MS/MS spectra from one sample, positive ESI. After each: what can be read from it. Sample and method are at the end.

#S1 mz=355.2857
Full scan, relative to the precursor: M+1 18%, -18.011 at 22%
355.2859	100	C21H39O4+ precursor
81.0709	21	C6H9+
109.1021	19	C8H13+
226.7944	17
95.0865	16	C7H11+
97.1021	14	C7H13+
308.9036	14
83.0866	13	C6H11+
90.9774	12
245.2283	11	C18H29+
123.1180	10	C9H15+
141.1282	9	C9H17O+
263.2377	9
135.1181	8	C10H15+
Best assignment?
Ion formula C21H39O4+; adduct and structure open. Retention time: 14.2 min. Energy setting: 25.

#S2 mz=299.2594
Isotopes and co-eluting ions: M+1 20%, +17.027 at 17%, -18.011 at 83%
95.0863	100	C7H11+
97.1020	95	C7H13+
83.0865	87	C6H11+
81.0707	74	C6H9+
245.2279	73	C18H29+ (loss of 3 H2O)
109.1018	58	C8H13+
123.1177	53	C9H15+
263.2373	48
111.1176	48	C8H15+
164.9218	43
141.1281	36	C9H17O+
121.1019	35	C9H13+
133.1022	33	C10H13+
155.1435	32	C10H19O+
Annotation?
Level 3: related to FA 18:2, with +H2O (+18.0106 Da). Ion formula C18H35O3+. The link is tentative. Retention time: 14.2 min. Energy setting: 25.

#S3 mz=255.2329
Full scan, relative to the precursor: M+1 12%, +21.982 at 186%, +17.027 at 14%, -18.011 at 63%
135.1176	100	C10H15+
219.2123	99	C16H27+ (loss of 2 H2O)
109.1021	95	C8H13+
95.0864	91	C7H11+
121.1016	90	C9H13+
83.0864	86	C6H11+
237.1858	84
81.0707	82	C6H9+
97.1020	78	C7H13+
149.1331	73
123.1177	71	C9H15+
237.2220	61
107.0861	60	C8H11+
255.2325	56	C16H31O2+ precursor
What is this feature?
Ion formula C16H31O2+; adduct and structure open. Retention time: 14.2 min. Energy setting: 25.

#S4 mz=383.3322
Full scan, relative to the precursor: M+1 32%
383.3321	100	C27H43O+ precursor
81.0710	4	C6H9+
164.9217	2
90.9773	2
109.1019	1	C8H13+
95.0863	1	C7H11+
365.3213	1
246.9472	1
157.1025	1	C12H13+
175.1118	1
247.2411	1
Annotation?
Ion formula C27H43O+; adduct and structure open. Class: Steroids and steroid derivatives. Retention time: 14.2 min. Energy setting: 25.
Ranked candidates: 0.21 3,5-cholestadien-7-one, CC(C)CCCC(C)C1CCC2C3C(=O)C=C4C=CCCC4(C)C3CCC12C as [M+H]+ | 0.12 CC(C)CCCC(C)C1CCC2C3=CC=C4CC(=O)CCC4(C)C3CCC21C as [M+H]+ | 0.06 7-Oxocholesterol, CC(C)CCCC(C)C1CCC2C3C(=O)C=C4CC(O)CCC4(C)C3CCC12C as [M+H-H2O]+ | 0.05 CC(C)CCCC(C)C1CCC2C3C(C=O)=C4C=CCCC4(C)C3CCC12C as [M+H]+ | 0.03 CC(C)CCCC(C)C1CCC2C3CC(=O)C4=CC=CCC4(C)C3CCC12C as [M+H]+ | 0.53 something else

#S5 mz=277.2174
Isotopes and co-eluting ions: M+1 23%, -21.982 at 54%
277.2172	100	C18H29O2+ precursor
231.2128	28	C17H27+ (loss of CH2O2)
259.2078	22	C18H27O+ (loss of H2O)
133.1020	18	C10H13+
249.2215	17
119.0862	15	C9H11+
81.0708	12	C6H9+
135.1172	11	C10H15+
147.1171	11	C11H15+
121.1019	10	C9H13+
165.0916	10	C10H13O2+
93.0709	10	C7H9+
241.1959	10
95.0863	9	C7H11+
Annotation?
Ion formula C18H29O2+; adduct and structure open. Retention time: 14.3 min. Energy setting: 25.

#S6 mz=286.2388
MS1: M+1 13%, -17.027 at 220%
251.2017	100	C16H27O2+ (loss of H2O + NH3)
269.2129	77	C16H29O3+ (loss of NH3)
223.2068	26	C15H27O+ (loss of CH5NO2)
141.1284	19	C9H17O+
90.9776	17
155.1438	17	C10H19O+
205.1964	14	C15H25+ (loss of CH7NO3)
233.1920	13	C16H25O+ (loss of 2 H2O + NH3)
79.0552	12	C6H7+
121.1017	12	C9H13+
81.0710	10	C6H9+
97.0658	10	C6H9O+
215.1814	10	C16H23+ (loss of H9NO3)
95.0862	9	C7H11+
Which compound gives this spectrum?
C16H32NO3+; most likely C16H28O3 as [M+NH4]+. No structure assigned. Retention time: 14.3 min. Energy setting: 25.

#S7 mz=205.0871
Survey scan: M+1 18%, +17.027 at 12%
149.0241	100	C8H5O3+ (loss of C4H8)
84.9607	4
90.9775	2
Annotation?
Ion formula C12H13O3+; adduct and structure open. Retention time: 14.3 min. Energy setting: 25.
Ranked candidates for C12H14O4 [M+H-H2O]+: 0.27 Diethyl phthalate, CCOC(=O)c1ccccc1C(=O)OCC | 0.04 Monobutyl phthalate, CCCCOC(=O)c1ccccc1C(=O)O | 0.69 something else

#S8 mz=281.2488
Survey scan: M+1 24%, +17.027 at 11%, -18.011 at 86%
97.1022	100	C7H13+
95.0865	94	C7H11+
109.1019	81	C8H13+
81.0709	79	C6H9+
83.0864	77	C6H11+
245.2282	71	C18H29+ (loss of 2 H2O)
82.9461	64
263.2380	51
263.2023	39
133.1020	38	C10H13+
111.1178	37	C8H15+
147.1176	37	C11H15+
121.1019	35	C9H13+
119.0863	35	C9H11+
What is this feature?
Ion formula C18H33O2+; adduct and structure open. Class: Fatty Acyls. Retention time: 14.3 min. Energy setting: 25.

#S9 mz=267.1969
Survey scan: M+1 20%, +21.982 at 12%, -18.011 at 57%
267.1960	100	C16H27O3+ precursor
249.1862	87	C16H25O2+ (loss of H2O)
81.0707	29	C6H9+
239.2016	23
221.1910	22	C15H25O+ (loss of CH2O2)
95.0864	22	C7H11+
133.1021	21	C10H13+
109.1019	18	C8H13+
119.0862	16	C9H11+
99.0812	14	C6H11O+
147.1173	14	C11H15+
135.1176	13	C10H15+
123.1178	13	C9H15+
123.0811	12	C8H11O+
Annotation?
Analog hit: FA 18:2;O | [M+H]+ | delta -30.0470 | -C2H6. That gives C16H26O3 ([M+H]+). Treat the relationship as a lead only. Retention time: 14.3 min. Energy setting: 25.

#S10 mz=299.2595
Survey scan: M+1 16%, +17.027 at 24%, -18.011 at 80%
95.0864	100	C7H11+
97.1020	88	C7H13+
245.2284	79	C18H29+ (loss of 3 H2O)
81.0707	78	C6H9+
109.1017	77	C8H13+
83.0865	72	C6H11+
263.2376	58
123.1176	51	C9H15+
111.1173	48	C8H15+
299.2583	45	C18H35O3+ precursor
141.1279	43	C9H17O+
121.1019	42	C9H13+
149.1333	40	C11H17+
164.9215	37
What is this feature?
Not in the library, but it fragments like FA 18:2 offset by +18.0106 = +H2O. That gives C18H35O3+. The scaffold is a hypothesis. Retention time: 14.3 min. Energy setting: 25.

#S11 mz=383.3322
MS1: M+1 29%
383.3322	100	C27H43O+ precursor
81.0709	4	C6H9+
90.9776	2
109.1020	2	C8H13+
164.9211	2
365.3230	2	C27H41+ (loss of H2O)
247.2425	1
157.1024	1	C12H13+
107.0500	1	C7H7O+
149.1341	1	C11H17+
97.1025	1	C7H13+
121.1027	1	C9H13+
76.9994	1
107.0862	1	C8H11+
Best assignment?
Ion formula C27H43O+; adduct and structure open. Retention time: 14.4 min. Energy setting: 25.
Ranked candidates: 0.20 3,5-cholestadien-7-one, CC(C)CCCC(C)C1CCC2C3C(=O)C=C4C=CCCC4(C)C3CCC12C as [M+H]+ | 0.12 CC(C)CCCC(C)C1CCC2C3=CC=C4CC(=O)CCC4(C)C3CCC21C as [M+H]+ | 0.06 7-Oxocholesterol, CC(C)CCCC(C)C1CCC2C3C(=O)C=C4CC(O)CCC4(C)C3CCC12C as [M+H-H2O]+ | 0.05 CC(C)CCCC(C)C1CCC2C3C(C=O)=C4C=CCCC4(C)C3CCC12C as [M+H]+ | 0.03 CC(C)CCCC(C)C1CCC2C3CC(=O)C4=CC=CCC4(C)C3CCC12C as [M+H]+ | 0.54 something else

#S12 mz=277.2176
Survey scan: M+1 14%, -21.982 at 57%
277.2173	100	C18H29O2+ precursor
231.2119	33	C17H27+ (loss of CH2O2)
259.2059	22
133.1019	19	C10H13+
109.1021	16	C8H13+
249.2217	15
119.0861	15	C9H11+
147.1175	15	C11H15+
165.0919	12	C10H13O2+
93.0708	12	C7H9+
121.1019	11	C9H13+
135.1176	11	C10H15+
95.0863	10	C7H11+
241.1953	10
Best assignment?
Ion formula C18H29O2+; adduct and structure open. Retention time: 14.4 min. Energy setting: 25.

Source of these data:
Organism or sample type: Mus musculus
MS platform: Thermo Q Exactive Plus Orbitrap
Genotype: wild type
Material: liver
Method: positive mode, reversed phase C18
Treatment: high-fat diet
Time: 16 weeks
Sample: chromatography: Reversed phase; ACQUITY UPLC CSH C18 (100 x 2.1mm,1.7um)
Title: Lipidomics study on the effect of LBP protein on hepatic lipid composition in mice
